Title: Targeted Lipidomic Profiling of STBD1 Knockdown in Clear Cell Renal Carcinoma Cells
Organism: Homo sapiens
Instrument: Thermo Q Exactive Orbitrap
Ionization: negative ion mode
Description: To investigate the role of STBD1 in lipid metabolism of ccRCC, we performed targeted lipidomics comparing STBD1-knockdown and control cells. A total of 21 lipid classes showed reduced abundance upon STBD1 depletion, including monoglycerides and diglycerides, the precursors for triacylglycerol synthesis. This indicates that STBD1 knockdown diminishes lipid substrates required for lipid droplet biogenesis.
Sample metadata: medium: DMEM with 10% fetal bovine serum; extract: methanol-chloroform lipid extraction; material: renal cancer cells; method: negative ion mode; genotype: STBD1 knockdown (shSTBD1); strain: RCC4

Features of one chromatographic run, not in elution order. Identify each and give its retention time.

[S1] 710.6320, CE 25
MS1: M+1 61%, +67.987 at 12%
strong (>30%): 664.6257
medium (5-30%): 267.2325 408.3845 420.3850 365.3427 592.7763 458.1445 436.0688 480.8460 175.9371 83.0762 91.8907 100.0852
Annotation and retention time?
The ion is C43H84NO6-. Confidence 1.00. Retention 12.4 min.

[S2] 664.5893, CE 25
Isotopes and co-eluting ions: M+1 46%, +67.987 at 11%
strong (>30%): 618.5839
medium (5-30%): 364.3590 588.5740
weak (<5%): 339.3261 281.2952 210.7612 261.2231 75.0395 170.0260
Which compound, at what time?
The ion is C41H78NO5-. Confidence 1.00. Retention 12.1 min.

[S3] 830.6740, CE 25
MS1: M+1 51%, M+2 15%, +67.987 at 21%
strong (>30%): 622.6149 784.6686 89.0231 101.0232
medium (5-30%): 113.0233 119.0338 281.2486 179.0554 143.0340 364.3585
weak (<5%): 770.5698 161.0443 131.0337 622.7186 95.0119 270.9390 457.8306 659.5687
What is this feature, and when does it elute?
The ion is C47H92NO10-. Confidence 0.99. Retention 12.4 min.

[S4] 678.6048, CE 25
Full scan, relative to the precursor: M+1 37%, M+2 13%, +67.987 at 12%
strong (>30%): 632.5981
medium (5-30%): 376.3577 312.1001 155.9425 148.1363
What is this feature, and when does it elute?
The ion is C42H80NO5-. Confidence 0.98. Retention 12.4 min.

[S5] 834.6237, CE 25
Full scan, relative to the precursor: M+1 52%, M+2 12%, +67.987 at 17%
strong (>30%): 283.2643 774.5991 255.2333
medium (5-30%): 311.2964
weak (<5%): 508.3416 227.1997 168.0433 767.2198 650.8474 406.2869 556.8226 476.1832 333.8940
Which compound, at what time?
PC 18:0_18:0, C44H88NO8P, [M+HCOO]-; phosphatidylcholine by its class-specific fragments. Retention 11.8 min.

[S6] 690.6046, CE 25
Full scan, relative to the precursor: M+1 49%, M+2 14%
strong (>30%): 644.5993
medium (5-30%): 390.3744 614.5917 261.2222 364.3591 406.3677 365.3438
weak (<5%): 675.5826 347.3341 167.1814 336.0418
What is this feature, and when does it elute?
The ion is C43H80NO5-. Confidence 1.00. Retention 12.0 min.

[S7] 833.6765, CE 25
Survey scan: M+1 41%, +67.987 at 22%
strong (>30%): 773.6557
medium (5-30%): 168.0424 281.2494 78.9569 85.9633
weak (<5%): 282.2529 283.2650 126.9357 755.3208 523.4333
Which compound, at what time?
Level 3: SM 40:0;O2 | C45H93N2O6P | [M+HCOO]-. Sum composition; the individual chains are not resolved. Retention 12.1 min.

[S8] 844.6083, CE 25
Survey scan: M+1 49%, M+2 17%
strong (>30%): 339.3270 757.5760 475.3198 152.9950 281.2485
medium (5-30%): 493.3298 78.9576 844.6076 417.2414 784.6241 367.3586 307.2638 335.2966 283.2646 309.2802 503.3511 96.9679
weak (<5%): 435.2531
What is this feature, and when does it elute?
Head-group and chain ions give phosphatidylserine: PS 18:1_22:0, C46H88NO10P, [M-H]-. Retention 11.7 min.

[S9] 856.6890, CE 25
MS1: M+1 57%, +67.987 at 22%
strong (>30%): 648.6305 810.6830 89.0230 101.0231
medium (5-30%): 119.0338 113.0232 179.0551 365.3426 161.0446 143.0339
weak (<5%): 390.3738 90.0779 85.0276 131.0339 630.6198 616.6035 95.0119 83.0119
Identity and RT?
The ion is C49H94NO10-. Confidence 0.99. Retention 12.4 min.

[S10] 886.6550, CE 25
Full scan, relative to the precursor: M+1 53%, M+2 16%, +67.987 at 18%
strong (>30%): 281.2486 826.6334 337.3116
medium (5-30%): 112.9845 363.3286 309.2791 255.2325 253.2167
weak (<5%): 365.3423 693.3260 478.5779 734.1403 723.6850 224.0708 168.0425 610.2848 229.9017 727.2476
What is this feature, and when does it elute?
Lipid: PC 40:2 (C48H92NO8P, [M+HCOO]-). Retention 11.8 min.

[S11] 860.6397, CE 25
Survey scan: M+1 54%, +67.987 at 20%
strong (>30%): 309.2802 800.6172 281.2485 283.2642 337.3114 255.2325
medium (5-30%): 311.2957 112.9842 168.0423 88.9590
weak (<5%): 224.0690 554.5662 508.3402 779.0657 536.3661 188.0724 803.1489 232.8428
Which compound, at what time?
PC 38:1, C46H90NO8P, [M+HCOO]-; phosphatidylcholine by its class-specific fragments. Retention 11.8 min.

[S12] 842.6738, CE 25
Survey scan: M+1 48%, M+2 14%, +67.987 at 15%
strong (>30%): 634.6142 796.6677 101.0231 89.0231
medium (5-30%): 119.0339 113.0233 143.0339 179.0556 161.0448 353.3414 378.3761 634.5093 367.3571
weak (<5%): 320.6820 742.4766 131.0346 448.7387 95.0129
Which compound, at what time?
The ion is C48H92NO10-. Confidence 0.99. Retention 12.6 min.

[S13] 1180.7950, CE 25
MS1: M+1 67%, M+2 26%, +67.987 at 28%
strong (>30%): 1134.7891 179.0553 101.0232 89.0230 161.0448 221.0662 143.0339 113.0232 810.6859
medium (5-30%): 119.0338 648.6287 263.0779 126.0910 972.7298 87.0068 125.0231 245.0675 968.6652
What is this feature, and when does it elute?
The ion is C61H114NO20-. Confidence 0.98. Retention 12.3 min.

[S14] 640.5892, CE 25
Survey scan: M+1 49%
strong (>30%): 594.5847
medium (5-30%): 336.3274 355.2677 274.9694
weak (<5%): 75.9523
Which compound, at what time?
The ion is C39H78NO5-. Confidence 0.99. Retention 12.3 min.

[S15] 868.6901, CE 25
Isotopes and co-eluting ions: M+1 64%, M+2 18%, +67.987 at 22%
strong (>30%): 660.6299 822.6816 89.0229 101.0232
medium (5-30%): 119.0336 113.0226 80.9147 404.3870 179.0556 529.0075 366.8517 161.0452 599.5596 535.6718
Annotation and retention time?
The ion is C50H94NO10-. Confidence 0.99. Retention 12.4 min.

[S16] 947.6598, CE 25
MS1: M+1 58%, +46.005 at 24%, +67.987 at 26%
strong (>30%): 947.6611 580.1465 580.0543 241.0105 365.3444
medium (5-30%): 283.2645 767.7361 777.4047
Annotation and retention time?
PI 18:0_24:1, C51H97O13P, [M-H]-; phosphatidylinositol by its class-specific fragments. Retention 12.2 min.

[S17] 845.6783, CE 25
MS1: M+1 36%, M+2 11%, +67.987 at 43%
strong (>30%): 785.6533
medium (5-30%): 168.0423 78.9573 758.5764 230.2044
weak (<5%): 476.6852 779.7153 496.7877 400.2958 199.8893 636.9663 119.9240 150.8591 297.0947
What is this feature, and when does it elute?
Level 3: SM 41:1;O2 | C46H93N2O6P | [M+HCOO]-. Sum composition; the individual chains are not resolved. Retention 12.2 min.

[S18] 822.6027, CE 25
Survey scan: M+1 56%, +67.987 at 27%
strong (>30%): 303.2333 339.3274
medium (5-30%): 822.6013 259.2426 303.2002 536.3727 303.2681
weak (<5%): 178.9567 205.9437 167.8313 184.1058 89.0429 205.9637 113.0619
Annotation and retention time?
Ion C47H85NO8P-, likely [M-H]- of C47H86NO8P; structure open. Confidence 0.97. Retention 12.1 min.
